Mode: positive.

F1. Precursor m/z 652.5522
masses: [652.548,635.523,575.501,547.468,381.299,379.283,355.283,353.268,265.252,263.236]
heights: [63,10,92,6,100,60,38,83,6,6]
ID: Ion C39H74NO6+, likely [M+NH4]+ of C39H70O6; structure open. Eluted at 482 s.
Fragment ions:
- 263.236 = C18H31O+
- 265.252 = C18H33O+
- 353.268 = C21H37O4+
- 355.283 = C21H39O4+
- 379.283 = C23H39O4+
- 381.299 = C23H41O4+
- 547.468 = C35H63O4+ loss of C4H11NO2
- 575.501 = C37H67O4+ loss of C2H7NO2
- 635.523 = C39H71O6+ loss of NH3
- 652.548 = C39H74NO6+ precursor

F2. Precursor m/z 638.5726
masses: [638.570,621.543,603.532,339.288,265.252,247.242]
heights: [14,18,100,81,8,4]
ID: Fragments are those of a diacylglycerol. Mass fits DG 18:1_18:1, C39H72O5, as [M+NH4]+. Chain lengths come from the fragments; sn-positions and double-bond positions are open. Eluted at 482 s.
Fragment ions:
- 265.252 = C18H33O+
- 339.288 = C21H39O3+
- 603.532 = C39H71O4+ loss of H2O + NH3
- 621.543 = C39H73O5+ loss of NH3
- 638.570 = C39H76NO5+ precursor

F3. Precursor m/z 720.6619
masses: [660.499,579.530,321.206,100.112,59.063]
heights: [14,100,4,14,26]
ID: No annotation. Eluted at 487 s.

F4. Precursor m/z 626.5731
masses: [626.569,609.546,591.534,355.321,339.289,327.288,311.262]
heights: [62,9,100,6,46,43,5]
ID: Fragments are those of a diacylglycerol. Mass fits DG 17:0_18:1, C38H72O5, as [M+NH4]+. Double-bond positions are not determined. Eluted at 491 s.
Fragment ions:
- 327.288 = C20H39O3+
- 339.289 = C21H39O3+
- 355.321 = C22H43O3+
- 591.534 = C38H71O4+ loss of H2O + NH3
- 609.546 = C38H73O5+ loss of NH3
- 626.569 = C38H76NO5+ precursor

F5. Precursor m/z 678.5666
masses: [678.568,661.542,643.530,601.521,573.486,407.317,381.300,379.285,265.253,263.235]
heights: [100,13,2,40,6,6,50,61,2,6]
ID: Best ion formula, uncertain: C41H76NO6+. Eluted at 489 s.
Fragment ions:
- 263.235 = C18H31O+
- 379.285 = C23H39O4+
- 381.300 = C23H41O4+
- 407.317 = C25H43O4+
- 573.486 = C37H65O4+ loss of C4H11NO2
- 601.521 = C39H69O4+ loss of C2H7NO2
- 661.542 = C41H73O6+ loss of NH3
- 678.568 = C41H76NO6+ precursor

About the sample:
Sample origin: Aedes albopictus
Study design: Aedes albopictus were reared under short-day (diapause-inducing) or long-day (diapause-averting) photoperiod. Eggs were snap-frozen 11 days after oviposition. The study compares metabolomic and lipidomic profiles of diapausing and non-diapausing eggs.
Sample metadata: material: eggs; time: 11 days post-oviposition; treatment: short day photoperiod (8h light:16h dark), diapause; method: QTOF positive mode
Title: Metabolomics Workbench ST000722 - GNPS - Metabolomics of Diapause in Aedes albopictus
